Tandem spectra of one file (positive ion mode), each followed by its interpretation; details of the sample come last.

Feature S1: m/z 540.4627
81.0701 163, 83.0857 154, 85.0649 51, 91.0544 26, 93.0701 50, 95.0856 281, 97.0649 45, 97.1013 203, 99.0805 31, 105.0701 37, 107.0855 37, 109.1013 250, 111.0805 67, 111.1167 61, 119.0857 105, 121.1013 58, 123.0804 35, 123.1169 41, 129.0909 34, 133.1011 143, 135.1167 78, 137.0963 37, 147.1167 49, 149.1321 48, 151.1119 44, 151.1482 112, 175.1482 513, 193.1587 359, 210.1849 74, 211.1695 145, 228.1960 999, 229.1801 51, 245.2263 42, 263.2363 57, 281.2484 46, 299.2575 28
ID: Tentative composition C32H62NO5+. RT 12.7 min.
Annotated peaks: 281.2484 = C18H33O2+; 263.2363 = C18H31O+; 245.2263 = C18H29+; 229.1801 = C13H25O3+; 228.1960 = C13H26NO2+; 211.1695 = C13H23O2+; 210.1849 = C13H24NO+; 193.1587 = C13H21O+; 175.1482 = C13H19+; 151.1482 = C11H19+; 151.1119 = C10H15O+; 149.1321 = C11H17+; 147.1167 = C11H15+; 135.1167 = C10H15+; 133.1011 = C10H13+; 123.1169 = C9H15+; 121.1013 = C9H13+; 119.0857 = C9H11+; 111.1167 = C8H15+; 111.0805 = C7H11O+; 109.1013 = C8H13+; 97.1013 = C7H13+; 97.0649 = C6H9O+; 95.0856 = C7H11+; 93.0701 = C7H9+; 85.0649 = C5H9O+; 83.0857 = C6H11+; 81.0701 = C6H9+

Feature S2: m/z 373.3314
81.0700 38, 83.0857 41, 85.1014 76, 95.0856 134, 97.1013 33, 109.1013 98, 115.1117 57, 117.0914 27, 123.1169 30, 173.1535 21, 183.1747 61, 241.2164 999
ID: Likely formula C22H44O4 ([M+H]+, ion C22H45O4+). RT 12.3 min.
Annotated peaks: 241.2164 = C15H29O2+; 183.1747 = C12H23O+; 115.1117 = C7H15O+; 109.1013 = C8H13+; 95.0856 = C7H11+; 85.1014 = C6H13+; 83.0857 = C6H11+

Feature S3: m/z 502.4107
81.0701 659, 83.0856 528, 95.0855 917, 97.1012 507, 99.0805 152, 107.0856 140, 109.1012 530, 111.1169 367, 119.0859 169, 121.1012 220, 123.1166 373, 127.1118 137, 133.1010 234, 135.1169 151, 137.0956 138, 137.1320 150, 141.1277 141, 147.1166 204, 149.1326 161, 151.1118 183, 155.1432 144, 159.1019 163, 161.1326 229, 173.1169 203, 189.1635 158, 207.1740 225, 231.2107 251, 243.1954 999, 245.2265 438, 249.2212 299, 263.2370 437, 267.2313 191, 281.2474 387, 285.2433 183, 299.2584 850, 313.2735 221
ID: Ion formula C28H56NO6+; adduct and structure open. RT 12.1 min.
Annotated peaks: 313.2735 = C19H37O3+; 299.2584 = C18H35O3+; 285.2433 = C17H33O3+; 281.2474 = C18H33O2+; 267.2313 = C17H31O2+; 263.2370 = C18H31O+; 249.2212 = C17H29O+; 245.2265 = C18H29+; 243.1954 = C14H27O3+; 231.2107 = C17H27+; 207.1740 = C14H23O+; 189.1635 = C14H21+; 173.1169 = C9H17O3+; 161.1326 = C12H17+; 159.1019 = C8H15O3+; 155.1432 = C10H19O+; 151.1118 = C10H15O+; 149.1326 = C11H17+; 147.1166 = C11H15+; 141.1277 = C9H17O+; 137.1320 = C10H17+; 137.0956 = C9H13O+; 135.1169 = C10H15+; 133.1010 = C10H13+; 127.1118 = C8H15O+; 123.1166 = C9H15+; 121.1012 = C9H13+; 119.0859 = C9H11+; 111.1169 = C8H15+; 109.1012 = C8H13+; 107.0856 = C8H11+; 99.0805 = C6H11O+; 97.1012 = C7H13+; 95.0855 = C7H11+; 83.0856 = C6H11+; 81.0701 = C6H9+

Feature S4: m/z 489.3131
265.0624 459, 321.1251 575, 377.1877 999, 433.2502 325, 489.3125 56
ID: Likely formula C29H45O4P ([M+H]+, ion C29H46O4P+). Class: Organic phosphoric acids and derivatives. RT 12.0 min.
Possible structures for C29H45O4P [M+H]+ (probability): bis(2,4-ditert-butylphenyl) methyl phosphate, COP(=O)(Oc1ccc(C(C)(C)C)cc1C(C)(C)C)Oc1ccc(C(C)(C)C)cc1C(C)(C)C (30%); Cc1cc(C(C)(C)C)c(OP(=O)(O)Oc2ccc(C(C)(C)C)cc2C(C)(C)C)c(C(C)(C)C)c1 (in silico) (8%); not listed (62%)
Annotated peaks: 489.3125 = C29H46O4P+ precursor; 433.2502 = C25H38O4P+ (C4H8 lost); 377.1877 = C21H30O4P+; 321.1251 = C17H22O4P+; 265.0624 = C13H14O4P+

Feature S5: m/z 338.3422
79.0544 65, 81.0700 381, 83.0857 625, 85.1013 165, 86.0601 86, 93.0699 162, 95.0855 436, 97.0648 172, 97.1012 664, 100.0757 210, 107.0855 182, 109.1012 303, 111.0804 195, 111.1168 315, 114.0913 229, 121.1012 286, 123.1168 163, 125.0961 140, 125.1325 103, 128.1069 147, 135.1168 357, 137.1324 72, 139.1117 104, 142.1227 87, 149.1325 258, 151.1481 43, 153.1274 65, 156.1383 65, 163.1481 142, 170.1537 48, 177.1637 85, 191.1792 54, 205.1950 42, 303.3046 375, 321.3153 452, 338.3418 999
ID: Ion formula C22H44NO+; adduct and structure open. Class: Fatty Acyls. May be an in-source fragment. RT 12.5 min.
Annotated peaks: 338.3418 = C22H44NO+ precursor; 321.3153 = C22H41O+ (NH3 lost); 303.3046 = C22H39+ (H2O + NH3 lost); 177.1637 = C13H21+; 170.1537 = C10H20NO+; 163.1481 = C12H19+; 156.1383 = C9H18NO+; 153.1274 = C10H17O+; 151.1481 = C11H19+; 149.1325 = C11H17+; 142.1227 = C8H16NO+; 139.1117 = C9H15O+; 137.1324 = C10H17+; 135.1168 = C10H15+; 128.1069 = C7H14NO+; 125.1325 = C9H17+; 125.0961 = C8H13O+; 123.1168 = C9H15+; 121.1012 = C9H13+; 114.0913 = C6H12NO+; 111.1168 = C8H15+; 111.0804 = C7H11O+; 109.1012 = C8H13+; 107.0855 = C8H11+; 100.0757 = C5H10NO+; 97.1012 = C7H13+; 97.0648 = C6H9O+; 95.0855 = C7H11+; 93.0699 = C7H9+; 86.0601 = C4H8NO+; 85.1013 = C6H13+; 83.0857 = C6H11+; 81.0700 = C6H9+; 79.0544 = C6H7+

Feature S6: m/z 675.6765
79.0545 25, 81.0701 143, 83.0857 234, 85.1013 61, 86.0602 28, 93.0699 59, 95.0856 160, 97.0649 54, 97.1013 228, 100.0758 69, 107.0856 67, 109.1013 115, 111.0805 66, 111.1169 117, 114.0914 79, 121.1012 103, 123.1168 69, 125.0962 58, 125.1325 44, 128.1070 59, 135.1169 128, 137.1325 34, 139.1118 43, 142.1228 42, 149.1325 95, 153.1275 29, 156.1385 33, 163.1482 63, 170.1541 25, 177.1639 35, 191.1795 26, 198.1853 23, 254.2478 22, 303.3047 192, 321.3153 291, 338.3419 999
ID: Ion formula C44H87N2O2+; adduct and structure open. Class: Fatty Acyls. RT 12.5 min.
Annotated peaks: 338.3419 = C22H44NO+; 321.3153 = C22H41O+; 303.3047 = C22H39+; 163.1482 = C12H19+; 149.1325 = C11H17+; 142.1228 = C8H16NO+; 139.1118 = C9H15O+; 135.1169 = C10H15+; 128.1070 = C7H14NO+; 125.1325 = C9H17+; 125.0962 = C8H13O+; 123.1168 = C9H15+; 121.1012 = C9H13+; 114.0914 = C6H12NO+; 111.1169 = C8H15+; 111.0805 = C7H11O+; 109.1013 = C8H13+; 107.0856 = C8H11+; 100.0758 = C5H10NO+; 97.1013 = C7H13+; 97.0649 = C6H9O+; 95.0856 = C7H11+; 93.0699 = C7H9+; 85.1013 = C6H13+; 83.0857 = C6H11+; 81.0701 = C6H9+

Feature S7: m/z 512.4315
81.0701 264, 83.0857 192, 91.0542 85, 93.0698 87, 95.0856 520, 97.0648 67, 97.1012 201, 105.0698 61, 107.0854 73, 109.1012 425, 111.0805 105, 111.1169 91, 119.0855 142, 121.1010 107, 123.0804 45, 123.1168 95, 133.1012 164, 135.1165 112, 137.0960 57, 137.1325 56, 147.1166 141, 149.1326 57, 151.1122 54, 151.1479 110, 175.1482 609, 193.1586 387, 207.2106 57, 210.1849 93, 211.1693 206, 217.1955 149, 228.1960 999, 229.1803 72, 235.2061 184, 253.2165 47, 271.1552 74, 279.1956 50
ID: Tentative composition C30H58NO5+. RT 12.0 min.
Annotated peaks: 279.1956 = C17H27O3+; 253.2165 = C16H29O2+; 235.2061 = C16H27O+; 229.1803 = C13H25O3+; 228.1960 = C13H26NO2+; 217.1955 = C16H25+; 211.1693 = C13H23O2+; 210.1849 = C13H24NO+; 207.2106 = C15H27+; 193.1586 = C13H21O+; 175.1482 = C13H19+; 151.1479 = C11H19+; 151.1122 = C10H15O+; 149.1326 = C11H17+; 147.1166 = C11H15+; 137.1325 = C10H17+; 137.0960 = C9H13O+; 135.1165 = C10H15+; 133.1012 = C10H13+; 123.1168 = C9H15+; 123.0804 = C8H11O+; 121.1010 = C9H13+; 119.0855 = C9H11+; 111.1169 = C8H15+; 111.0805 = C7H11O+; 109.1012 = C8H13+; 107.0854 = C8H11+; 105.0698 = C8H9+; 97.1012 = C7H13+; 97.0648 = C6H9O+; 95.0856 = C7H11+; 93.0698 = C7H9+; 91.0542 = C7H7+; 83.0857 = C6H11+; 81.0701 = C6H9+

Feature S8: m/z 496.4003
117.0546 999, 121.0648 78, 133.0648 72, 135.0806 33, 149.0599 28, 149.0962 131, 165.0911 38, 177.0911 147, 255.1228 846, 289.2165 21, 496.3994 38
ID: Tentative composition C29H54NO5+. RT 12.0 min.
Annotated peaks: 496.3994 = C29H54NO5+ precursor; 255.1228 = C13H19O5+; 177.0911 = C11H13O2+; 149.0962 = C10H13O+; 133.0648 = C9H9O+; 121.0648 = C8H9O+; 117.0546 = C5H9O3+

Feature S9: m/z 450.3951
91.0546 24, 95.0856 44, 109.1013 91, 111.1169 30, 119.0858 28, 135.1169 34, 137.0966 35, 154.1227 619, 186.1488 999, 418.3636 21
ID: Ion formula C28H52NO3+; adduct and structure open. Class: Fatty Acyls. RT 12.1 min.
Annotated peaks: 186.1488 = C10H20NO2+; 154.1227 = C9H16NO+; 109.1013 = C8H13+; 95.0856 = C7H11+

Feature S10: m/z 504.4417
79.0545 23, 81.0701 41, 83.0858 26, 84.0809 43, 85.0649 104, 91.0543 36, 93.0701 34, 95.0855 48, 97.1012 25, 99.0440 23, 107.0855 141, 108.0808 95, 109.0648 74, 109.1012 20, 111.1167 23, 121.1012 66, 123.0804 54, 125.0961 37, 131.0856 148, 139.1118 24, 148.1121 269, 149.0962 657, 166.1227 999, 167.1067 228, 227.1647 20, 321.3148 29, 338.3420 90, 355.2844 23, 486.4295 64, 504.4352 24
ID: Ion formula C32H58NO3+; adduct and structure open. RT 12.4 min.
Annotated peaks: 504.4352 = C32H58NO3+ precursor; 486.4295 = C32H56NO2+ (H2O lost); 338.3420 = C22H44NO+; 167.1067 = C10H15O2+; 166.1227 = C10H16NO+; 149.0962 = C10H13O+; 148.1121 = C10H14N+; 131.0856 = C10H11+; 123.0804 = C8H11O+; 121.1012 = C9H13+; 109.0648 = C7H9O+; 108.0808 = C7H10N+; 107.0855 = C8H11+; 95.0855 = C7H11+; 85.0649 = C5H9O+; 84.0809 = C5H10N+; 81.0701 = C6H9+

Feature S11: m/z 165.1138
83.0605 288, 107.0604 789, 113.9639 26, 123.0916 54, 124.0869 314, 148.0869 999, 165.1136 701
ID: Ion formula C8H13N4+; adduct and structure open. RT 13.1 min.
Annotated peaks: 165.1136 = C8H13N4+ precursor; 148.0869 = C8H10N3+ (NH3 lost); 124.0869 = C6H10N3+ (C2H3N lost); 123.0916 = C7H11N2+ (CH2N2 lost); 107.0604 = C6H7N2+ (C2H6N2 lost); 83.0605 = C4H7N2+ (C4H6N2 lost)

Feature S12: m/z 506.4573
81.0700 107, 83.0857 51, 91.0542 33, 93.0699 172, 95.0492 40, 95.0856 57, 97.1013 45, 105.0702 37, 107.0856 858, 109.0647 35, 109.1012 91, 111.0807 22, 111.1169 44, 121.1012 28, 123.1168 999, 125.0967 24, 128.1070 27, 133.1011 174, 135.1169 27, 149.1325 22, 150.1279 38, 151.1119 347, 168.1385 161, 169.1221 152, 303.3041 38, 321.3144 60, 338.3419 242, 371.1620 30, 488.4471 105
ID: Ion formula C32H60NO3+; adduct and structure open. RT 12.6 min.
Annotated peaks: 488.4471 = C32H58NO2+ (H2O lost); 338.3419 = C22H44NO+; 321.3144 = C22H41O+; 169.1221 = C10H17O2+; 168.1385 = C10H18NO+; 151.1119 = C10H15O+; 133.1011 = C10H13+; 123.1168 = C9H15+; 111.1169 = C8H15+; 109.1012 = C8H13+; 107.0856 = C8H11+; 97.1013 = C7H13+; 95.0856 = C7H11+; 95.0492 = C6H7O+; 93.0699 = C7H9+; 83.0857 = C6H11+; 81.0700 = C6H9+

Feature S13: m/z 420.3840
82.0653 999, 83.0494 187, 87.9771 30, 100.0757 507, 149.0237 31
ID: Ion formula C27H50NO2+; adduct and structure open. RT 12.5 min.
Annotated peaks: 100.0757 = C5H10NO+; 83.0494 = C5H7O+; 82.0653 = C5H8N+

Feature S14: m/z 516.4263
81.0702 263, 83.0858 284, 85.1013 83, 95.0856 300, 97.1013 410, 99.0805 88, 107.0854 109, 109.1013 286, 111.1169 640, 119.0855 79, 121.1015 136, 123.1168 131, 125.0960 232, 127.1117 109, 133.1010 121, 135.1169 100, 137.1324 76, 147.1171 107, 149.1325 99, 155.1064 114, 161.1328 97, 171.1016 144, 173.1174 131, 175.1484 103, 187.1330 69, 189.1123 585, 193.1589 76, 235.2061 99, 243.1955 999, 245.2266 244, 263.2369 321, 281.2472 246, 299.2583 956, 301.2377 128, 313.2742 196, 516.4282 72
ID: Likely formula C29H54O6 ([M+NH4]+, ion C29H58NO6+). RT 12.4 min.
Annotated peaks: 516.4282 = C29H58NO6+ precursor; 313.2742 = C19H37O3+; 301.2377 = C17H33O4+; 299.2583 = C18H35O3+; 281.2472 = C18H33O2+; 263.2369 = C18H31O+; 245.2266 = C18H29+; 243.1955 = C14H27O3+; 235.2061 = C16H27O+; 193.1589 = C13H21O+; 189.1123 = C9H17O4+; 187.1330 = C10H19O3+; 175.1484 = C13H19+; 173.1174 = C9H17O3+; 171.1016 = C9H15O3+; 161.1328 = C12H17+; 155.1064 = C9H15O2+; 149.1325 = C11H17+; 147.1171 = C11H15+; 137.1324 = C10H17+; 135.1169 = C10H15+; 133.1010 = C10H13+; 127.1117 = C8H15O+; 125.0960 = C8H13O+; 123.1168 = C9H15+; 121.1015 = C9H13+; 119.0855 = C9H11+; 111.1169 = C8H15+; 109.1013 = C8H13+; 107.0854 = C8H11+; 99.0805 = C6H11O+; 97.1013 = C7H13+; 95.0856 = C7H11+; 85.1013 = C6H13+; 83.0858 = C6H11+; 81.0702 = C6H9+

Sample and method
Source given for the study: environmental samples
Acquired on: Q Exactive
Preparation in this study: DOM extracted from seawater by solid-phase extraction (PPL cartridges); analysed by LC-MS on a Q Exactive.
Method: Q Exactive LC-MS
Material: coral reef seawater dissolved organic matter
Extract: solid-phase extraction (PPL)
Setting: coral reef
Dataset: DOM - Curacao Coral Reef
